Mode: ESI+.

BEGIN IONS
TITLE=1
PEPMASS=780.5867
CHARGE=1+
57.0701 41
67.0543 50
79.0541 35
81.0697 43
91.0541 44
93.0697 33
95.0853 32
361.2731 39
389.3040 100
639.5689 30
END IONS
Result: The ion is C45H83NO7P+. Likely class: Glycerophospholipids. RT 255 s.
Peaks: 639.5689 C43H75O3+ | 389.3040 C25H41O3+ | 361.2731 C23H37O3+ | 95.0853 C7H11+ | 93.0697 C7H9+ | 91.0541 C7H7+ | 81.0697 C6H9+ | 79.0541 C6H7+ | 67.0543 C5H7+ | 57.0701 C4H9+

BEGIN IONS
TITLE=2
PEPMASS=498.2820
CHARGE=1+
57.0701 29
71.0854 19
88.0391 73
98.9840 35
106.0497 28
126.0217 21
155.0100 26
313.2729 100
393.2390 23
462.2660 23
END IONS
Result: Lipid LPS 16:0 (C22H44NO9P, [M+H]+); chains and positions are not fixed. RT 172 s.
Peaks: 393.2390 C19H38O6P+ | 313.2729 C19H37O3+ | 155.0100 C3H8O5P+ | 106.0497 C3H8NO3+ | 98.9840 H4O4P+ | 88.0391 C3H6NO2+ | 71.0854 C5H11+ | 57.0701 C4H9+

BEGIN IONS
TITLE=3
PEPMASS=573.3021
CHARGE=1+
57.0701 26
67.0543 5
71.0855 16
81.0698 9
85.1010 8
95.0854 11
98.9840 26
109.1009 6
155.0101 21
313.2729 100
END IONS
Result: Lipid LPI 16:0 (C25H49O12P, [M+H]+); chains and positions are not fixed. RT 338 s.
Peaks: 313.2729 C19H37O3+ | 155.0101 C3H8O5P+ | 109.1009 C8H13+ | 98.9840 H4O4P+ | 95.0854 C7H11+ | 85.1010 C6H13+ | 81.0698 C6H9+ | 71.0855 C5H11+ | 67.0543 C5H7+ | 57.0701 C4H9+

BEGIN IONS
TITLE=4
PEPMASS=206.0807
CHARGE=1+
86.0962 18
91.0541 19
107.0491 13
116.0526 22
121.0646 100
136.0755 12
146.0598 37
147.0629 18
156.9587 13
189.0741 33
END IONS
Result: The ion is C11H12NO3+. RT 55 s.
Ranked candidates for C11H11NO3 [M+H]+: 19% methyl (2S)-2-isocyanato-3-phenylpropanoate, COC(=O)C(Cc1ccccc1)N=C=O | 81% something else
Peaks: 146.0598 C9H8NO+ loss of C2H4O2 | 136.0755 C8H10NO+ loss of C3H2O2 | 121.0646 C8H9O+ loss of C3H3NO2 | 107.0491 C7H7O+ loss of C4H5NO2 | 91.0541 C7H7+

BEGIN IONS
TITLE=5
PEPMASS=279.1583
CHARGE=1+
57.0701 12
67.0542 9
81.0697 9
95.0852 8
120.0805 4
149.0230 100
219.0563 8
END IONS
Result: Formula C16H22O4, ion [M+H]+. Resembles Dibutyl phthalate (CCCCOC(=O)c1ccccc1C(=O)OCCCC) but not peak for peak; possibly an isomer. Class: Benzene and substituted derivatives. RT 185 s.
Peaks: 149.0230 C8H5O3+ | 95.0852 C7H11+ | 81.0697 C6H9+ | 67.0542 C5H7+ | 57.0701 C4H9+

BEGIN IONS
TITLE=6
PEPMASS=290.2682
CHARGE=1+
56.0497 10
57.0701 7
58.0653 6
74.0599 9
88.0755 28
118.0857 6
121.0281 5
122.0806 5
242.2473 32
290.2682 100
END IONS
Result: The ion is C16H36NO3+. Likely class: Organonitrogen compounds. RT 161 s.
Peaks: 290.2682 precursor | 242.2473 C15H32NO+ loss of CH4O2 | 122.0806 C4H12NO3+ | 118.0857 C5H12NO2+ | 88.0755 C4H10NO+ | 74.0599 C3H8NO+ | 58.0653 C3H8N+ | 57.0701 C4H9+ | 56.0497 C3H6N+

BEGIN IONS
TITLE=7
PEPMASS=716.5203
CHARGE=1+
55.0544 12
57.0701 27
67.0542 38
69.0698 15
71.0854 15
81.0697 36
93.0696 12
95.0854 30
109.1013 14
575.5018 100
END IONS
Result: The ion is C39H75NO8P+. Likely class: Glycerophospholipids. RT 224 s.
Peaks: 575.5018 C37H67O4+ | 109.1013 C8H13+ | 95.0854 C7H11+ | 93.0696 C7H9+ | 81.0697 C6H9+ | 71.0854 C5H11+ | 69.0698 C5H9+ | 67.0542 C5H7+ | 57.0701 C4H9+ | 55.0544 C4H7+

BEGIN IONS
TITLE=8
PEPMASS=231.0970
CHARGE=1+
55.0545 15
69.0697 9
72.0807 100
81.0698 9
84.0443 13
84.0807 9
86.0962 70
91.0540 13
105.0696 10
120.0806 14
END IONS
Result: Ion formula probably C9H15N2O5+. RT 10 s.
Peaks: 120.0806 C8H10N+ | 105.0696 C8H9+ | 91.0540 C7H7+ | 86.0962 C5H12N+ | 84.0807 C5H10N+ | 84.0443 C4H6NO+ | 81.0698 C6H9+ | 72.0807 C4H10N+ | 69.0697 C5H9+ | 55.0545 C4H7+

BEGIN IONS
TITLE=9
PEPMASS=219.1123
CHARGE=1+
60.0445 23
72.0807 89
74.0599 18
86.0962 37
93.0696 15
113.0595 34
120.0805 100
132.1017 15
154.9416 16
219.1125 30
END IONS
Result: Ion formula probably C12H15N2O2+. RT 28 s.
Peaks: 219.1125 precursor | 120.0805 C8H10N+ loss of C4H5NO2 | 113.0595 C6H9O2+ | 93.0696 C7H9+ | 74.0599 C3H8NO+ | 72.0807 C4H10N+ | 60.0445 C2H6NO+

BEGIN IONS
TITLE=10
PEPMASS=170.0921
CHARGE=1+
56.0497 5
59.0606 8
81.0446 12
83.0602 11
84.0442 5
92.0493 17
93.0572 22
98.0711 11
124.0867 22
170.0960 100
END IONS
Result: No confident match or formula. RT 323 s.

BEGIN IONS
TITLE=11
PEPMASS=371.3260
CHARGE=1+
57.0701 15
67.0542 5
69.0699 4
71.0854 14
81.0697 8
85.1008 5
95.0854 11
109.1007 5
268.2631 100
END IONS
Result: [M]+, C21H43N2O3, OC(=O)C[N+](C)(C)CCCNC(=O)CCCCCCCCCCCCC, Myristamidopropyl betaine [level 2] Chain isomers are possible. RT 169 s.
Peaks: 268.2631 C17H34NO+ | 109.1007 C8H13+ | 95.0854 C7H11+ | 85.1008 C6H13+ | 81.0697 C6H9+ | 71.0854 C5H11+ | 69.0699 C5H9+ | 67.0542 C5H7+ | 57.0701 C4H9+

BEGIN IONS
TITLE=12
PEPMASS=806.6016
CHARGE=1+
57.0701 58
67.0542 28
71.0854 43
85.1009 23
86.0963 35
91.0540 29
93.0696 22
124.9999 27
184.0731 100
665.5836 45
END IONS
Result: The ion is C47H85NO7P+. Likely class: Glycerophospholipids. RT 257 s.
Peaks: 184.0731 C5H15NO4P+ | 124.9999 C2H6O4P+ | 93.0696 C7H9+ | 91.0540 C7H7+ | 86.0963 C5H12N+ | 85.1009 C6H13+ | 71.0854 C5H11+ | 67.0542 C5H7+ | 57.0701 C4H9+

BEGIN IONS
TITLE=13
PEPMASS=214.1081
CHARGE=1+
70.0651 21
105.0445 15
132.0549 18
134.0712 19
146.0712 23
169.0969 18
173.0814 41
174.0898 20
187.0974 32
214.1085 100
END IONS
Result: Ion formula probably C11H12N5+. RT 321 s.
Peaks: 214.1085 precursor | 187.0974 C10H11N4+ loss of HCN | 174.0898 C9H10N4+• | 173.0814 C9H9N4+ loss of C2H3N | 146.0712 C8H8N3+ loss of C3H4N2 | 134.0712 C7H8N3+ loss of C4H4N2 | 132.0549 C7H6N3+ loss of C4H6N2 | 105.0445 C6H5N2+ | 70.0651 C4H8N+

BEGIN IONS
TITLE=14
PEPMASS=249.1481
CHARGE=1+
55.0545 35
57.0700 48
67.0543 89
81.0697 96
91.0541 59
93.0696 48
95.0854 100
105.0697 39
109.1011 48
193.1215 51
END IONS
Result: The ion is best explained as C15H21O3+. RT 9 s.
Peaks: 193.1215 C12H17O2+ loss of C3H4O | 109.1011 C8H13+ | 105.0697 C8H9+ | 95.0854 C7H11+ | 93.0696 C7H9+ | 91.0541 C7H7+ | 81.0697 C6H9+ | 67.0543 C5H7+ | 57.0700 C4H9+ | 55.0545 C4H7+

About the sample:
Mass spectrometer: Q Exactive
Run type: blank
Method: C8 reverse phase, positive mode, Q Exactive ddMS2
Title: Mice GIMap Small-Intestine Positive
Accession: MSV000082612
